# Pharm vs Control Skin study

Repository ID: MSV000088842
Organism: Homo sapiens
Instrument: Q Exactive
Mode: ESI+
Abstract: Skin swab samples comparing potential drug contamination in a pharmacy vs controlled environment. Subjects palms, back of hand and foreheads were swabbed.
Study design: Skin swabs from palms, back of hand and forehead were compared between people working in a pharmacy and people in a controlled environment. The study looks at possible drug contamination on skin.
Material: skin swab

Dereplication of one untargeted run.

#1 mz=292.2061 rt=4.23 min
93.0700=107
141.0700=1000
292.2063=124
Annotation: Level 2: Terbinafine | C21H25N | [M+H]+ | CN(CC=CC#CC(C)(C)C)Cc1cccc2ccccc12.
Assigned peaks: 93.0700 C7H9+ | 141.0700 C11H9+ (*Cc1cccc2ccccc12) | 292.2063 C21H26N+ (precursor)

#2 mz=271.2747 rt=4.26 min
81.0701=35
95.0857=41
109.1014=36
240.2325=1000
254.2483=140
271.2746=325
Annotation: C16H35N2O+; most likely C16H34N2O as [M+H]+. No structure assigned.
Candidates for C16H34N2O [M+H]+, with the chance of each: N-[3-(methylamino)propyl]dodecanamide, CCCCCCCCCCCC(=O)NCCCNC (0.49) | other (0.51)
Assigned peaks: 95.0857 C7H11+ | 240.2325 C15H30NO+ | 254.2483 C16H32NO+ | 271.2746 C16H35N2O+ (precursor)

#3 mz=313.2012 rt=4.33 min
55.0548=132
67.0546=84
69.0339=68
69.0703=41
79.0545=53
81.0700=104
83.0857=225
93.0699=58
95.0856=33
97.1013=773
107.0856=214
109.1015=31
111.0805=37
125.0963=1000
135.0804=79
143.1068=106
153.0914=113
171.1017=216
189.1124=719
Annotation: Tentative composition C17H29O5+.
Assigned peaks: 55.0548 C4H7+ | 67.0546 C5H7+ | 69.0339 C4H5O+ | 69.0703 C5H9+ | 79.0545 C6H7+ | 81.0700 C6H9+ | 83.0857 C6H11+ | 93.0699 C7H9+ | 97.1013 C7H13+ | 107.0856 C8H11+ | 125.0963 C8H13O+ | 135.0804 C9H11O+ | 143.1068 C8H15O2+ | 153.0914 C9H13O2+ | 171.1017 C9H15O3+ | 189.1124 C9H17O4+

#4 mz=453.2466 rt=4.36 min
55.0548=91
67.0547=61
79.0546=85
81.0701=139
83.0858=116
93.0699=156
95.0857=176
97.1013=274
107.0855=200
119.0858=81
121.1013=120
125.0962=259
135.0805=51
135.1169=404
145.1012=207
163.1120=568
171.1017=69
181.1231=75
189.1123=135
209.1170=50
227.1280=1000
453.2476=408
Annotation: The ion is C22H38NaO8+. Another ion of the same compound would help confirm this.
Assigned peaks: 55.0548 C4H7+ | 67.0547 C5H7+ | 79.0546 C6H7+ | 81.0701 C6H9+ | 83.0858 C6H11+ | 93.0699 C7H9+ | 95.0857 C7H11+ | 97.1013 C7H13+ | 107.0855 C8H11+ | 119.0858 C9H11+ | 121.1013 C9H13+ | 125.0962 C8H13O+ | 135.0805 C9H11O+ | 135.1169 C10H15+ | 145.1012 C11H13+ | 163.1120 C11H15O+ | 171.1017 C9H15O3+ | 181.1231 C11H17O2+ | 189.1123 C9H17O4+ | 209.1170 C12H17O3+ | 227.1280 C12H19O4+ | 453.2476 C22H38NaO8+ (precursor)

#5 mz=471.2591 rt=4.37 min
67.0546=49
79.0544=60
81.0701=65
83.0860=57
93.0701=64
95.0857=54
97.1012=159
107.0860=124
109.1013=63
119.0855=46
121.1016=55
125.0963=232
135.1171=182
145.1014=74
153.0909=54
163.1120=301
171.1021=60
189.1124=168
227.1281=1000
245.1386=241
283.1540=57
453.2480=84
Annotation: Tentative composition C24H39O9+.
Assigned peaks: 67.0546 C5H7+ | 79.0544 C6H7+ | 81.0701 C6H9+ | 83.0860 C6H11+ | 93.0701 C7H9+ | 95.0857 C7H11+ | 97.1012 C7H13+ | 107.0860 C8H11+ | 109.1013 C8H13+ | 119.0855 C9H11+ | 121.1016 C9H13+ | 125.0963 C8H13O+ | 135.1171 C10H15+ | 145.1014 C11H13+ | 153.0909 C9H13O2+ | 163.1120 C11H15O+ | 171.1021 C9H15O3+ | 189.1124 C9H17O4+ | 227.1281 C12H19O4+ | 245.1386 C12H21O5+ | 283.1540 C15H23O5+ | 453.2480 C24H37O8+

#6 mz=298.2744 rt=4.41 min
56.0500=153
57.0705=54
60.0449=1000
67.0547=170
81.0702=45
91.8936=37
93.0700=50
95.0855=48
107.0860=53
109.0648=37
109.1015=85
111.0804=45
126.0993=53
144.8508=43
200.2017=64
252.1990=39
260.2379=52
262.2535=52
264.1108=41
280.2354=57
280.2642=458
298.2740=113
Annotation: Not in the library, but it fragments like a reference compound (CCCCCCCCCCCCCCCC(=O)NCC(C)O) offset by -16.0313 = -CH4. Ion C18H36NO2+, neutral C18H35NO2. The formula is firmer than the structure.
Assigned peaks: 60.0449 C2H6NO+ | 67.0547 C5H7+ | 81.0702 C6H9+ | 93.0700 C7H9+ | 95.0855 C7H11+ | 107.0860 C8H11+ | 109.1015 C8H13+ | 280.2642 C18H34NO+ | 298.2740 C18H36NO2+ (precursor)

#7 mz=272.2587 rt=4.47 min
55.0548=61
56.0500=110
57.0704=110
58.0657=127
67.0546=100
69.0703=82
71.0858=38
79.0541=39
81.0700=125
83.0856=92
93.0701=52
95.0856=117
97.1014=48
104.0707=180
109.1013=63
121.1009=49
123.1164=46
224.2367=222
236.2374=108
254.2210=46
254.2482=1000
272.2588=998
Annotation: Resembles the [M+H]+ spectrum of SPB 17:1;O2 (m/z 286.2741); the precursor differs by -CH2. Ion C16H34NO2+, neutral C16H33NO2. Reads as one CH2 fewer (demethylated form or lower homolog). Treat the relationship as a lead only.
Assigned peaks: 55.0548 C4H7+ | 56.0500 C3H6N+ | 57.0704 C4H9+ | 67.0546 C5H7+ | 69.0703 C5H9+ | 71.0858 C5H11+ | 79.0541 C6H7+ | 81.0700 C6H9+ | 83.0856 C6H11+ | 93.0701 C7H9+ | 95.0856 C7H11+ | 97.1014 C7H13+ | 109.1013 C8H13+ | 121.1009 C9H13+ | 123.1164 C9H15+ | 224.2367 C15H30N+ | 236.2374 C16H30N+ | 254.2482 C16H32NO+ | 272.2588 C16H34NO2+ (precursor)

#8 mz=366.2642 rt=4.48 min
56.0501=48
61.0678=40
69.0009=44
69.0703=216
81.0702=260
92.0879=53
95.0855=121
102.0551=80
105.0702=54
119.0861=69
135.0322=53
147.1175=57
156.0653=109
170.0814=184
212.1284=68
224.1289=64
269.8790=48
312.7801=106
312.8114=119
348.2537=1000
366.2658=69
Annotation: C21H36NO4+; most likely C21H35NO4 as [M+H]+. No structure assigned.
Assigned peaks: 56.0501 C3H6N+ | 69.0703 C5H9+ | 81.0702 C6H9+ | 95.0855 C7H11+ | 102.0551 C4H8NO2+ | 105.0702 C8H9+ | 119.0861 C9H11+ | 147.1175 C11H15+ | 156.0653 C7H10NO3+ | 170.0814 C8H12NO3+ | 212.1284 C11H18NO3+ | 224.1289 C12H18NO3+ | 348.2537 C21H34NO3+ | 366.2658 C21H36NO4+ (precursor)

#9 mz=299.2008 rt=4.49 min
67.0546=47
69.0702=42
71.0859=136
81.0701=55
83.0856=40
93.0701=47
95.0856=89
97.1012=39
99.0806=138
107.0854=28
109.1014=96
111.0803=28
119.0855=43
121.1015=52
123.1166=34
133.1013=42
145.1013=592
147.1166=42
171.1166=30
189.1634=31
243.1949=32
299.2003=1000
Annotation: The ion is C20H27O2+.
Assigned peaks: 67.0546 C5H7+ | 69.0702 C5H9+ | 71.0859 C5H11+ | 81.0701 C6H9+ | 83.0856 C6H11+ | 93.0701 C7H9+ | 95.0856 C7H11+ | 97.1012 C7H13+ | 99.0806 C6H11O+ | 107.0854 C8H11+ | 109.1014 C8H13+ | 111.0803 C7H11O+ | 119.0855 C9H11+ | 121.1015 C9H13+ | 123.1166 C9H15+ | 133.1013 C10H13+ | 145.1013 C11H13+ | 147.1166 C11H15+ | 171.1166 C13H15+ | 189.1634 C14H21+ | 299.2003 C20H27O2+ (precursor)

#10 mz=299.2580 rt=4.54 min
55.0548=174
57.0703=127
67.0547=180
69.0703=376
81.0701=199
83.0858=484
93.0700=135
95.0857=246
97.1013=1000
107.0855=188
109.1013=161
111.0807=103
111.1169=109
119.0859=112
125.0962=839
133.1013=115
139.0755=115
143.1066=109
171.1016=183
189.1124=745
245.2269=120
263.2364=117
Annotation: The ion is C18H35O3+.
Assigned peaks: 55.0548 C4H7+ | 57.0703 C4H9+ | 67.0547 C5H7+ | 69.0703 C5H9+ | 81.0701 C6H9+ | 83.0858 C6H11+ | 93.0700 C7H9+ | 95.0857 C7H11+ | 97.1013 C7H13+ | 107.0855 C8H11+ | 109.1013 C8H13+ | 111.0807 C7H11O+ | 111.1169 C8H15+ | 119.0859 C9H11+ | 125.0962 C8H13O+ | 133.1013 C10H13+ | 139.0755 C8H11O2+ | 143.1066 C8H15O2+ | 171.1016 C9H15O3+ | 245.2269 C18H29+ | 263.2364 C18H31O+

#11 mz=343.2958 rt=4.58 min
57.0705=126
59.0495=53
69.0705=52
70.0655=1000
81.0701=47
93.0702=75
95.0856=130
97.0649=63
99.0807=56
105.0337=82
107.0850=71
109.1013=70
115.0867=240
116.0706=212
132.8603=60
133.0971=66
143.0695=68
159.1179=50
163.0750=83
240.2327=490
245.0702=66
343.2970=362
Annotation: Formula C19H38N2O3, ion [M+H]+. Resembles Ornithine-C14:0 (CCCCCCCCCCCCCC(=O)NC(CCCN)C(=O)O) but not peak for peak; possibly an isomer. Chain, branch and double-bond positions are not determined.
Assigned peaks: 57.0705 C4H9+ | 69.0705 C5H9+ | 70.0655 C4H8N+ | 81.0701 C6H9+ | 95.0856 C7H11+ | 109.1013 C8H13+ | 115.0867 C5H11N2O+ | 116.0706 C5H10NO2+ | 133.0971 C5H13N2O2+ | 343.2970 C19H39N2O3+ (precursor)

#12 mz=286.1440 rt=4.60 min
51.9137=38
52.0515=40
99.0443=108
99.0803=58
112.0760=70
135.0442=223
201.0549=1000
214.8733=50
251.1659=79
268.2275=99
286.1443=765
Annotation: The ion is C17H20NO3+.
Assigned peaks: 99.0443 C5H7O2+ | 99.0803 C6H11O+ | 112.0760 C6H10NO+ | 135.0442 C8H7O2+ | 201.0549 C12H9O3+ | 286.1443 C17H20NO3+ (precursor)

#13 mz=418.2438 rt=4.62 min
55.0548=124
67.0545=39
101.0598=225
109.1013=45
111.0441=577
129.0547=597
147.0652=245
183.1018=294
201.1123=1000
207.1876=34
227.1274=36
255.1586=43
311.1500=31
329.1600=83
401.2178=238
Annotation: Level 3: C20H32O8 | [M+NH4]+ | (AA-BD)2 cylic or isomer | O=C1CCCCC(=O)OCCCCOC(=O)CCCCC(=O)OCCCCO1.
Assigned peaks: 55.0548 C4H7+ | 101.0598 C5H9O2+ | 111.0441 C6H7O2+ | 129.0547 C6H9O3+ | 147.0652 C6H11O4+ | 183.1018 C10H15O3+ | 201.1123 C10H17O4+ | 255.1586 C14H23O4+ | 401.2178 C20H33O8+

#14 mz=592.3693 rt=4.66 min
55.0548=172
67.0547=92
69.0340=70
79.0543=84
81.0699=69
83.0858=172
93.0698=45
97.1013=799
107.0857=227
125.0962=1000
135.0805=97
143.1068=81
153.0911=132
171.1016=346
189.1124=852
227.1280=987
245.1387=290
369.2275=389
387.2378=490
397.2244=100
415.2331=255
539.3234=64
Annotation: C29H54NO11+; most likely C29H50O11 as [M+NH4]+. No structure assigned.
Assigned peaks: 55.0548 C4H7+ | 67.0547 C5H7+ | 69.0340 C4H5O+ | 79.0543 C6H7+ | 81.0699 C6H9+ | 83.0858 C6H11+ | 93.0698 C7H9+ | 97.1013 C7H13+ | 107.0857 C8H11+ | 125.0962 C8H13O+ | 135.0805 C9H11O+ | 143.1068 C8H15O2+ | 153.0911 C9H13O2+ | 171.1016 C9H15O3+ | 189.1124 C9H17O4+ | 227.1280 C12H19O4+ | 245.1387 C12H21O5+ | 369.2275 C20H33O6+ | 387.2378 C20H35O7+ | 415.2331 C21H35O8+ | 539.3234 C29H47O9+

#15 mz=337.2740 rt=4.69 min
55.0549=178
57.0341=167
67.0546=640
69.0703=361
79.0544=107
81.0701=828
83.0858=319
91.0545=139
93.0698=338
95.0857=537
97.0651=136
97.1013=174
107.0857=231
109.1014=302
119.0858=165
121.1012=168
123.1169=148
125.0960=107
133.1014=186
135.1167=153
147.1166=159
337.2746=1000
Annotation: The ion is C21H37O3+.
Assigned peaks: 55.0549 C4H7+ | 57.0341 C3H5O+ | 67.0546 C5H7+ | 69.0703 C5H9+ | 79.0544 C6H7+ | 81.0701 C6H9+ | 83.0858 C6H11+ | 91.0545 C7H7+ | 93.0698 C7H9+ | 95.0857 C7H11+ | 97.0651 C6H9O+ | 97.1013 C7H13+ | 107.0857 C8H11+ | 109.1014 C8H13+ | 119.0858 C9H11+ | 121.1012 C9H13+ | 123.1169 C9H15+ | 125.0960 C8H13O+ | 133.1014 C10H13+ | 135.1167 C10H15+ | 147.1166 C11H15+ | 337.2746 C21H37O3+ (precursor)

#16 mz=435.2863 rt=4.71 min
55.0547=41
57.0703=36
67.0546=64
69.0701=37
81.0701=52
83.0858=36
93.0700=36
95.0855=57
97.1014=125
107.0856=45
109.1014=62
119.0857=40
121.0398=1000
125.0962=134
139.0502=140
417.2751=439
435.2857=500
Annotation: The ion is best explained as C24H39N2O5+.
Assigned peaks: 55.0547 C4H7+ | 67.0546 C5H7+ | 81.0701 C6H9+ | 95.0855 C7H11+ | 97.1014 C7H13+ | 107.0856 C8H11+ | 109.1014 C8H13+ | 119.0857 C9H11+ | 121.0398 C6H5N2O+ | 125.0962 C8H13O+ | 139.0502 C6H7N2O2+ | 417.2751 C24H37N2O4+ | 435.2857 C24H39N2O5+ (precursor)

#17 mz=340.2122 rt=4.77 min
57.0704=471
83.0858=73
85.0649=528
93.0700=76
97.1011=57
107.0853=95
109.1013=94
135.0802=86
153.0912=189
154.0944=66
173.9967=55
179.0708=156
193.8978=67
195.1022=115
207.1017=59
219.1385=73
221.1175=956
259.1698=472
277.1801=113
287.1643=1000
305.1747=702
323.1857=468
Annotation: C18H30NO5+; most likely C18H26O5 as [M+NH4]+. No structure assigned.
Assigned peaks: 57.0704 C4H9+ | 83.0858 C6H11+ | 85.0649 C5H9O+ | 93.0700 C7H9+ | 97.1011 C7H13+ | 107.0853 C8H11+ | 109.1013 C8H13+ | 135.0802 C9H11O+ | 153.0912 C9H13O2+ | 179.0708 C10H11O3+ | 195.1022 C11H15O3+ | 207.1017 C12H15O3+ | 219.1385 C14H19O2+ | 221.1175 C13H17O3+ | 259.1698 C17H23O2+ | 277.1801 C17H25O3+ | 287.1643 C18H23O3+ | 305.1747 C18H25O4+ | 323.1857 C18H27O5+

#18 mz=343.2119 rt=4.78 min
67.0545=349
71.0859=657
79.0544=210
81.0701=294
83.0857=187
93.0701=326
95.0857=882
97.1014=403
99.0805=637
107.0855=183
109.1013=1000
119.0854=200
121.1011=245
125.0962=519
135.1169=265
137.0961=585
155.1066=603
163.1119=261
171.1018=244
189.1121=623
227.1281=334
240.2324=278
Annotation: The ion is C18H31O6+.
Assigned peaks: 67.0545 C5H7+ | 71.0859 C5H11+ | 79.0544 C6H7+ | 81.0701 C6H9+ | 83.0857 C6H11+ | 93.0701 C7H9+ | 95.0857 C7H11+ | 97.1014 C7H13+ | 99.0805 C6H11O+ | 107.0855 C8H11+ | 109.1013 C8H13+ | 119.0854 C9H11+ | 121.1011 C9H13+ | 125.0962 C8H13O+ | 135.1169 C10H15+ | 137.0961 C9H13O+ | 155.1066 C9H15O2+ | 163.1119 C11H15O+ | 171.1018 C9H15O3+ | 189.1121 C9H17O4+ | 227.1281 C12H19O4+

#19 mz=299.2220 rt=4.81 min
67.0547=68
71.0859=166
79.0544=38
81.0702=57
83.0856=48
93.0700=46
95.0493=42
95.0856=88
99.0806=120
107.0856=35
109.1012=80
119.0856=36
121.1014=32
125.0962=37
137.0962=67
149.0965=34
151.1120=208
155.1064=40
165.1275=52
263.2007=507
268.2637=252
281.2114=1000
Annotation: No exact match. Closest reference: FA 18:2;O ([M+H]+ 297.2424), shifted by +1.9793 (+O -CH2). Ion C17H31O4+, neutral C17H30O4. The scaffold is a hypothesis.
Assigned peaks: 79.0544 C6H7+ | 81.0702 C6H9+ | 83.0856 C6H11+ | 93.0700 C7H9+ | 95.0493 C6H7O+ | 95.0856 C7H11+ | 99.0806 C6H11O+ | 107.0856 C8H11+ | 109.1012 C8H13+ | 119.0856 C9H11+ | 121.1014 C9H13+ | 125.0962 C8H13O+ | 137.0962 C9H13O+ | 149.0965 C10H13O+ | 151.1120 C10H15O+ | 155.1064 C9H15O2+ | 165.1275 C11H17O+ | 263.2007 C17H27O2+ | 281.2114 C17H29O3+

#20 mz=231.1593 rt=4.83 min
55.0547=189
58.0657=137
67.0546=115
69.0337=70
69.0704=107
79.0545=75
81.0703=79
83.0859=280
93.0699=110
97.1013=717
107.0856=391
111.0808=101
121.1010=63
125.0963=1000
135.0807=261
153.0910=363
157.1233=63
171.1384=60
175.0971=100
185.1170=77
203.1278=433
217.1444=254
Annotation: C12H23O4+; most likely C12H22O4 as [M+H]+. No structure assigned. Class: Fatty Acyls.
Assigned peaks: 55.0547 C4H7+ | 67.0546 C5H7+ | 69.0337 C4H5O+ | 69.0704 C5H9+ | 79.0545 C6H7+ | 81.0703 C6H9+ | 83.0859 C6H11+ | 93.0699 C7H9+ | 97.1013 C7H13+ | 107.0856 C8H11+ | 111.0808 C7H11O+ | 121.1010 C9H13+ | 125.0963 C8H13O+ | 135.0807 C9H11O+ | 153.0910 C9H13O2+ | 157.1233 C9H17O2+ | 171.1384 C10H19O2+ | 175.0971 C8H15O4+ | 185.1170 C10H17O3+ | 203.1278 C10H19O4+ | 217.1444 C11H21O4+

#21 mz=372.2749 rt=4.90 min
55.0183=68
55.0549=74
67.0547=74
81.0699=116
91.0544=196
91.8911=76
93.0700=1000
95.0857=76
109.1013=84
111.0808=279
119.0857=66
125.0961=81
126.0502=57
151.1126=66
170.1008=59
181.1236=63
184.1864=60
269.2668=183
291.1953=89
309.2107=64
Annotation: C20H38NO5+; most likely C20H34O5 as [M+NH4]+. No structure assigned.
Assigned peaks: 55.0183 C3H3O+ | 55.0549 C4H7+ | 67.0547 C5H7+ | 81.0699 C6H9+ | 91.0544 C7H7+ | 93.0700 C7H9+ | 95.0857 C7H11+ | 109.1013 C8H13+ | 111.0808 C7H11O+ | 119.0857 C9H11+ | 125.0961 C8H13O+ | 151.1126 C10H15O+ | 291.1953 C18H27O3+

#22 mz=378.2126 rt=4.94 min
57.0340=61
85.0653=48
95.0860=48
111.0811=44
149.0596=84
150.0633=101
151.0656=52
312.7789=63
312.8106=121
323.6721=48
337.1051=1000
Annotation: Unknown.

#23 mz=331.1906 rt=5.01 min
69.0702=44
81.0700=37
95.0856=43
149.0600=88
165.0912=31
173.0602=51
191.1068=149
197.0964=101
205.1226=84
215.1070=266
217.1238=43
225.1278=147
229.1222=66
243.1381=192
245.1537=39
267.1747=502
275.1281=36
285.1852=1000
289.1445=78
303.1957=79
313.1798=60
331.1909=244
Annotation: Putatively carnosol (C20H26O4, [M+H]+): CC(C)c1cc2c(c(O)c1O)C13CCCC(C)(C)C1CC2OC3=O.
Assigned peaks: 149.0600 C9H9O2+ | 165.0912 C10H13O2+ | 173.0602 C11H9O2+ | 191.1068 C12H15O2+ | 197.0964 C14H13O+ | 205.1226 C13H17O2+ | 215.1070 C14H15O2+ | 225.1278 C16H17O+ | 229.1222 C15H17O2+ | 243.1381 C16H19O2+ | 245.1537 C16H21O2+ | 267.1747 C19H23O+ | 275.1281 C16H19O4+ | 285.1852 C19H25O2+ | 289.1445 C17H21O4+ | 303.1957 C19H27O3+ | 313.1798 C20H25O3+ | 331.1909 C20H27O4+ (precursor)

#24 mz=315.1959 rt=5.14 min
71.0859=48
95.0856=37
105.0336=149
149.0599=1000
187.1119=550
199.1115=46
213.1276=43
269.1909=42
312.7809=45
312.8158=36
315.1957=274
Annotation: The ion is C20H27O3+.
Assigned peaks: 71.0859 C5H11+ | 105.0336 C7H5O+ | 149.0599 C9H9O2+ | 187.1119 C13H15O+ | 199.1115 C14H15O+ | 213.1276 C15H17O+ | 269.1909 C19H25O+ | 315.1957 C20H27O3+ (precursor)

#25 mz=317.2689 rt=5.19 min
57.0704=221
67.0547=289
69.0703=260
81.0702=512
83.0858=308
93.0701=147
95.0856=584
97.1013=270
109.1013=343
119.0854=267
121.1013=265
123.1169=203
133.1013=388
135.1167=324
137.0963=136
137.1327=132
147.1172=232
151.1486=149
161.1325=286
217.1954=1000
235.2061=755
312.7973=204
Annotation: C18H37O4+; most likely C18H36O4 as [M+H]+. No structure assigned. Class: Fatty Acyls.
Assigned peaks: 57.0704 C4H9+ | 67.0547 C5H7+ | 69.0703 C5H9+ | 81.0702 C6H9+ | 83.0858 C6H11+ | 93.0701 C7H9+ | 95.0856 C7H11+ | 97.1013 C7H13+ | 109.1013 C8H13+ | 119.0854 C9H11+ | 121.1013 C9H13+ | 123.1169 C9H15+ | 133.1013 C10H13+ | 135.1167 C10H15+ | 137.0963 C9H13O+ | 137.1327 C10H17+ | 147.1172 C11H15+ | 151.1486 C11H19+ | 161.1325 C12H17+ | 217.1954 C16H25+ | 235.2061 C16H27O+
